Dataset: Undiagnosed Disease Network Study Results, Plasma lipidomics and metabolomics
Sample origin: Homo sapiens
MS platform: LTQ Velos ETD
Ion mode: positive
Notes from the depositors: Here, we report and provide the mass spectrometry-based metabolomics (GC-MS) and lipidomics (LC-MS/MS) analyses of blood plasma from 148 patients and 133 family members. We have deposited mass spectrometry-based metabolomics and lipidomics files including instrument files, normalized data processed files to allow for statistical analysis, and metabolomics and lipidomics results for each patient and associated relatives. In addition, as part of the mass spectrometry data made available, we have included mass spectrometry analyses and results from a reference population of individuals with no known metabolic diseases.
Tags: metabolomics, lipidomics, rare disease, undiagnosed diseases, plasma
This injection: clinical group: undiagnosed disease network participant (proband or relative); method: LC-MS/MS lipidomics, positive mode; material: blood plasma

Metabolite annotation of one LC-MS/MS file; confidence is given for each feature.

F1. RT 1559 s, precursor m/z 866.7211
# strong
95.0853 [C7H11+], 109.1010 [C8H13+], 119.0855 [C9H11+], 121.1012 [C9H13+], 131.0856 [C10H11+], 133.1013 [C10H13+], 135.1168 [C10H15+], 161.1326 [C12H17+], 317.2086, 337.2738 [C21H37O3+], 547.4723 [C35H63O4+], 569.4561 [C37H61O4+], 571.4719 [C37H63O4+], 599.5037 [C39H67O4+]
-> triacylglycerol; TG 52:7; C55H92O6; [M+NH4]+.

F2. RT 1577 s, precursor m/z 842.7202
# strong
93.0696 [C7H9+], 95.0853 [C7H11+], 109.1010 [C8H13+], 121.1011 [C9H13+], 135.1167 [C10H15+], 161.1325 [C12H17+], 285.2423 [C17H33O3+], 543.4405 [C35H59O4+], 545.4558 [C35H61O4+], 547.4724 [C35H63O4+], 549.4875 [C35H65O4+], 569.4557 [C37H61O4+], 571.4711 [C37H63O4+], 597.4877 [C39H65O4+]
-> Level 3: TG 50:5 | C53H92O6 | [M+NH4]+.

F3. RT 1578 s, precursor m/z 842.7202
# strong
547.4858, 549.4843, 825.7051
# weak
521.4632, 543.4718, 545.5015, 569.4598, 571.4705 [C37H63O4+], 573.4860 [C37H65O4+], 575.5132, 597.4785, 599.5228 [C36H71O6+], 601.5532 [C40H73O3+], 807.7144
-> Level 3: TG 50:5 | C53H92O6 | [M+NH4]+. Sum composition; the individual chains are not resolved.

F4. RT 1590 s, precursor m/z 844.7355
# strong
547.4720 [C35H63O4+], 573.4868 [C37H65O4+], 599.5032 [C39H67O4+]
# weak
95.0852 [C7H11+], 109.1011 [C8H13+], 121.1009 [C9H13+], 123.1170 [C9H15+], 135.1170 [C10H15+], 137.1323 [C10H17+], 149.1324 [C11H17+], 237.2210 [C16H29O+], 263.2373 [C18H31O+], 545.4597, 601.5165 [C39H69O4+]
-> Level 3: TG 50:4 | C53H94O6 | [M+NH4]+.

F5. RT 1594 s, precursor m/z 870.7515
# strong
95.0853 [C7H11+], 121.1013 [C9H13+], 135.1170 [C10H15+], 237.2209 [C16H29O+], 573.4880 [C37H65O4+], 574.4941 [C37H66O4+•], 599.5054 [C39H67O4+], 600.5070, 854.7308
# weak
109.1008 [C8H13+], 123.1165 [C9H15+], 263.2375 [C18H31O+], 543.4765 [C36H63O3+], 544.4782
-> Lipid: TG 52:5 (C55H96O6, [M+NH4]+).

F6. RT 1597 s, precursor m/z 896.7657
# strong
599.5046 [C39H67O4+], 600.5067, 880.7503 [C57H100O6+•]
# weak
95.0854 [C7H11+], 107.0860 [C8H11+], 109.1011 [C8H13+], 123.1167 [C9H15+], 135.1179, 151.1485 [C11H19+], 161.1328 [C12H17+], 181.0440, 263.2354, 608.1468, 862.7377
-> triacylglycerol; TG 54:6; C57H98O6; [M+NH4]+.

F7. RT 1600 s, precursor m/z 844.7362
# strong
95.0853 [C7H11+], 109.1010 [C8H13+], 121.1011 [C9H13+], 135.1169 [C10H15+], 261.2210 [C18H29O+], 545.4557 [C35H61O4+], 547.4727 [C35H63O4+], 548.4764, 549.4877 [C35H65O4+], 550.4902, 571.4720 [C37H63O4+], 573.4872 [C37H65O4+], 599.5042 [C39H67O4+]
# weak
600.5065
-> triacylglycerol; TG 50:4; C53H94O6; [M+NH4]+.

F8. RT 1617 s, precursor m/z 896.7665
# strong
575.5004 [C37H67O4+], 879.7261
# weak
269.2110, 287.2202 [C16H31O4+], 313.2596, 573.5731, 577.4990 [C40H65O2+], 597.5188, 599.4942, 601.5428, 623.5084, 625.5157, 861.7397
-> Likely formula C57H98O6 ([M+NH4]+, ion C57H102NO6+). Likely class: Glycerolipids.

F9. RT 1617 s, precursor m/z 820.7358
# strong
521.4561 [C33H61O4+], 547.4725 [C35H63O4+], 549.4873 [C35H65O4+], 575.5035 [C37H67O4+]
# weak
95.0852 [C7H11+], 97.1008 [C7H13+], 109.1009 [C8H13+], 121.1011 [C9H13+], 135.1168 [C10H15+], 237.2210 [C16H29O+], 265.2525 [C18H33O+], 523.4720 [C33H63O4+], 577.5189 [C37H69O4+], 603.5327 [C39H71O4+]
-> triacylglycerol; TG 48:2; C51H94O6; [M+NH4]+.

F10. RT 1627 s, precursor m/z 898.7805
# strong
599.5040 [C39H67O4+], 601.5175 [C39H69O4+]
# weak
95.0852 [C7H11+], 109.1009 [C8H13+], 121.1012 [C9H13+], 135.1168 [C10H15+], 149.1316 [C11H17+], 261.2221 [C18H29O+], 263.2370 [C18H31O+], 265.2525 [C18H33O+], 600.5068, 602.5223, 603.5319 [C39H71O4+], 882.7646 [C57H102O6+•]
-> Lipid: TG 54:5 (C57H100O6, [M+NH4]+).

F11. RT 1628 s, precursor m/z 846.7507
# strong
95.0852 [C7H11+], 547.4724 [C35H63O4+], 549.4875 [C35H65O4+], 573.4872 [C37H65O4+], 575.5026 [C37H67O4+], 601.5182 [C39H69O4+]
# weak
109.1010 [C8H13+], 121.1011 [C9H13+], 123.1167 [C9H15+], 135.1168 [C10H15+], 263.2367 [C18H31O+], 265.2528 [C18H33O+], 551.5034 [C35H67O4+], 577.5178 [C37H69O4+]
-> triacylglycerol; TG 50:3; C53H96O6; [M+NH4]+.

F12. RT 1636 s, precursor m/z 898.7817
# strong
93.0696 [C7H9+], 95.0853 [C7H11+], 109.1010 [C8H13+], 121.1011 [C9H13+], 135.1167 [C10H15+], 163.1481 [C12H19+], 265.2527 [C18H33O+], 339.2889 [C21H39O3+], 599.5040 [C39H67O4+], 600.5070, 601.5189 [C39H69O4+], 602.5222, 603.5342 [C39H71O4+], 604.5375
-> Level 3: TG 54:5 | C57H100O6 | [M+NH4]+.

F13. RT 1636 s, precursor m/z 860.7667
# strong
95.0853 [C7H11+], 561.4873 [C36H65O4+], 563.5029 [C36H67O4+], 601.5184 [C39H69O4+]
# weak
109.1010 [C8H13+], 121.1011 [C9H13+], 123.1167 [C9H15+], 135.1163 [C10H15+], 149.1327 [C11H17+], 225.2206 [C15H29O+], 263.2368 [C18H31O+], 265.2542, 575.5034 [C37H67O4+], 587.5048 [C38H67O4+]
-> triacylglycerol; TG 51:3; C54H98O6; [M+NH4]+.

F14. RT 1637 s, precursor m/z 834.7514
# strong
535.4724 [C34H63O4+], 537.4878 [C34H65O4+], 561.4874 [C36H65O4+], 563.5030 [C36H67O4+], 575.5029 [C37H67O4+]
# weak
95.0853 [C7H11+], 109.1011 [C8H13+], 123.1168 [C9H15+], 137.1325 [C10H17+], 225.2215 [C15H29O+], 239.2372 [C16H31O+], 263.2369 [C18H31O+], 549.4880 [C35H65O4+], 589.5190 [C38H69O4+]
-> [M+NH4]+ of TG 49:2, C52H96O6 (rule-based lipid annotation). Sum composition; the individual chains are not resolved.

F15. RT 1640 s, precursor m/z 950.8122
# strong
95.0854 [C7H11+], 109.1011 [C8H13+], 121.1012 [C9H13+], 131.0856 [C10H11+], 135.1169 [C10H15+], 265.2529 [C18H33O+], 339.2900 [C21H39O3+], 601.5194 [C39H69O4+], 603.5351 [C39H71O4+], 651.5353 [C43H71O4+], 652.5389, 653.5516 [C43H73O4+]
# weak
119.0856 [C9H11+], 133.1014 [C10H13+]
-> Level 3: TG 58:7 | C61H104O6 | [M+NH4]+.

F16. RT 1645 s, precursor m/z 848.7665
# strong
549.4869 [C35H65O4+], 575.5036 [C37H67O4+], 577.5187 [C37H69O4+]
# weak
95.0855 [C7H11+], 111.1157, 118.1565, 265.2546, 327.1401, 502.6651, 523.9296, 534.3253, 603.5378, 693.3179, 836.9404
-> Level 3: TG 50:2 | C53H98O6 | [M+NH4]+. Only the total of carbons and double bonds is known.

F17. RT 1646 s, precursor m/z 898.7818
# strong
577.5183 [C37H69O4+], 881.7627 [C57H101O6+ (NH3 lost)]
# weak
269.2238, 287.2193, 313.2603, 339.2932, 575.5861, 599.5072, 601.5236, 625.5280, 863.7819
-> Ion formula probably C57H104NO6+.

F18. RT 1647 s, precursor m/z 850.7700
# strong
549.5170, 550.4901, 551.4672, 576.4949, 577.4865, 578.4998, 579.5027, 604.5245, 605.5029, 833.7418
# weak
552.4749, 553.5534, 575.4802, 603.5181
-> Not annotated.

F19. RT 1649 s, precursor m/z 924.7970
# strong
95.0853 [C7H11+], 119.0855 [C9H11+], 203.1794 [C15H23+], 341.3050 [C21H41O3+], 577.5189 [C37H69O4+], 603.5347 [C39H71O4+], 625.5187 [C41H69O4+]
# weak
91.0539 [C7H7+], 109.1010 [C8H13+], 121.1011 [C9H13+], 133.1012 [C10H13+], 269.2265 [C20H29+], 337.2739 [C21H37O3+], 339.2894 [C21H39O3+]
-> [M+NH4]+ of TG 56:6, C59H102O6 (rule-based lipid annotation).

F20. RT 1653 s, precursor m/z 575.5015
# strong
95.0854 [C7H11+], 109.1011 [C8H13+], 575.5035 [C37H67O4+ precursor]
# weak
93.0697 [C7H9+], 97.1010 [C7H13+], 107.0855 [C8H11+], 121.1012 [C9H13+], 123.1169 [C9H15+], 135.1170 [C10H15+], 137.1326 [C10H17+], 149.1327 [C11H17+], 239.2373 [C16H31O+], 245.2266 [C18H29+], 263.2371 [C18H31O+]
-> The ion is C37H67O4+. Likely class: Glycerolipids.

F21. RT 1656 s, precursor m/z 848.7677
# strong
551.5038 [C35H67O4+], 575.5031 [C37H67O4+]
# weak
95.0853 [C7H11+], 97.1010 [C7H13+], 109.1010 [C8H13+], 123.1168 [C9H15+], 135.1168, 137.1325 [C10H17+], 239.2371 [C16H31O+], 263.2370 [C18H31O+], 313.2739 [C19H37O3+], 549.4884 [C35H65O4+], 577.5190 [C37H69O4+], 603.5347 [C39H71O4+]
-> Level 3: TG 50:2 | C53H98O6 | [M+NH4]+.

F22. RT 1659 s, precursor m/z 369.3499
# strong
369.3516 [C27H45+ precursor]
# weak
95.0854 [C7H11+], 109.1011 [C8H13+], 135.1169 [C10H15+], 147.1170 [C11H15+], 149.1326 [C11H17+], 161.1327 [C12H17+], 175.1483 [C13H19+ (C14H26 lost)], 189.1639 [C14H21+ (C13H24 lost)], 203.1796 [C15H23+ (C12H22 lost)], 215.1797 [C16H23+ (C11H22 lost)], 243.2110 [C18H27+ (C9H18 lost)], 257.2267 [C19H29+ (C8H16 lost)], 259.2421 [C19H31+ (C8H14 lost)]
-> The ion is C27H45+. Likely class: Steroids and steroid derivatives.

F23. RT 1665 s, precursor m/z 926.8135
# strong
93.0695 [C7H9+], 95.0853 [C7H11+], 109.1010 [C8H13+], 121.1011 [C9H13+], 135.1168 [C10H15+], 265.2525 [C18H33O+], 339.2890 [C21H39O3+], 577.5190 [C37H69O4+], 578.5223, 603.5344 [C39H71O4+], 604.5373, 627.5345 [C41H71O4+], 628.5383, 653.5507 [C43H73O4+]
-> Lipid: TG 56:5 (C59H104O6, [M+NH4]+).

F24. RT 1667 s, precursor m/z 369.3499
# strong
369.3517 [C27H45+ precursor]
# weak
95.0854 [C7H11+], 109.1011 [C8H13+], 135.1170 [C10H15+], 147.1170 [C11H15+], 149.1326 [C11H17+], 161.1327 [C12H17+], 175.1483 [C13H19+ (C14H26 lost)], 189.1641 [C14H21+ (C13H24 lost)], 203.1796 [C15H23+ (C12H22 lost)], 215.1797 [C16H23+ (C11H22 lost)], 243.2110 [C18H27+ (C9H18 lost)], 257.2267 [C19H29+ (C8H16 lost)], 259.2422 [C19H31+ (C8H14 lost)]
-> The ion is C27H45+. Likely class: Steroids and steroid derivatives.

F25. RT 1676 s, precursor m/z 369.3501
# strong
369.3514 [C27H45+ precursor]
# weak
95.0853 [C7H11+], 109.1011 [C8H13+], 135.1169 [C10H15+], 147.1169 [C11H15+], 149.1326 [C11H17+], 161.1326 [C12H17+], 175.1482 [C13H19+ (C14H26 lost)], 215.1796 [C16H23+ (C11H22 lost)], 233.2264 [C17H29+ (C10H16 lost)], 243.2108 [C18H27+ (C9H18 lost)], 257.2266 [C19H29+ (C8H16 lost)], 259.2419 [C19H31+ (C8H14 lost)], 287.2734 [C21H35+ (C6H10 lost)]
-> The ion is C27H45+. Likely class: Steroids and steroid derivatives.

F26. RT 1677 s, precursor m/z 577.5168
# strong
95.0853 [C7H11+], 109.1011 [C8H13+], 577.5196 [C37H69O4+ precursor]
# weak
97.1010 [C7H13+], 111.1168 [C8H15+], 121.1012 [C9H13+], 123.1168 [C9H15+], 135.1169 [C10H15+], 137.1326 [C10H17+], 149.1326 [C11H17+], 151.1483 [C11H19+], 239.2373 [C16H31O+], 247.2421 [C18H31+], 265.2528 [C18H33O+]
-> The ion is C37H69O4+. Likely class: Glycerolipids.

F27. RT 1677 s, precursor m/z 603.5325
# strong
95.0853 [C7H11+], 109.1011 [C8H13+], 121.1012 [C9H13+], 135.1169 [C10H15+], 265.2529 [C18H33O+], 603.5350 [C39H71O4+ precursor]
# weak
93.0697 [C7H9+], 97.1010 [C7H13+], 107.0855 [C8H11+], 111.1168 [C8H15+], 123.1168 [C9H15+], 149.1326 [C11H17+], 163.1483 [C12H19+], 247.2422 [C18H31+]
-> The ion is C39H71O4+. Likely class: Glycerolipids.

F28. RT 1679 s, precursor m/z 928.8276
# strong
95.0853 [C7H11+], 601.5186 [C39H69O4+], 603.5346 [C39H71O4+], 629.5497 [C41H73O4+], 630.5534, 631.5653 [C41H75O4+]
# weak
109.1010 [C8H13+], 121.1011 [C9H13+], 123.1167 [C9H15+], 135.1168 [C10H15+], 265.2527 [C18H33O+], 602.5223, 627.5355 [C41H71O4+], 632.5690
-> [M+NH4]+ of TG 56:4, C59H106O6 (rule-based lipid annotation).

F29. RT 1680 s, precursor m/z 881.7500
# strong
881.7568 [C55H102NaO6+ precursor]
# weak
95.0854 [C7H11+], 109.1011 [C8H13+], 121.1013 [C9H13+], 265.2528 [C18H33O+], 577.5196, 578.5228, 597.4871 [C37H66NaO4+], 599.5015, 600.5052, 603.5350, 604.5378, 625.5164 [C39H70NaO4+], 626.5204
-> Likely formula C55H102O6 ([M+Na]+, ion C55H102NaO6+). Likely class: Glycerolipids.

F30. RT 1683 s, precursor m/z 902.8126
# strong
601.5193 [C39H69O4+], 603.5350 [C39H71O4+], 604.5378, 605.5502 [C39H73O4+]
# weak
95.0853 [C7H11+], 97.1010 [C7H13+], 109.1011 [C8H13+], 121.1012 [C9H13+], 123.1168 [C9H15+], 135.1169 [C10H15+], 263.2371 [C18H31O+], 265.2528 [C18H33O+], 602.5225, 606.5540
-> Lipid: TG 54:3 (C57H104O6, [M+NH4]+).
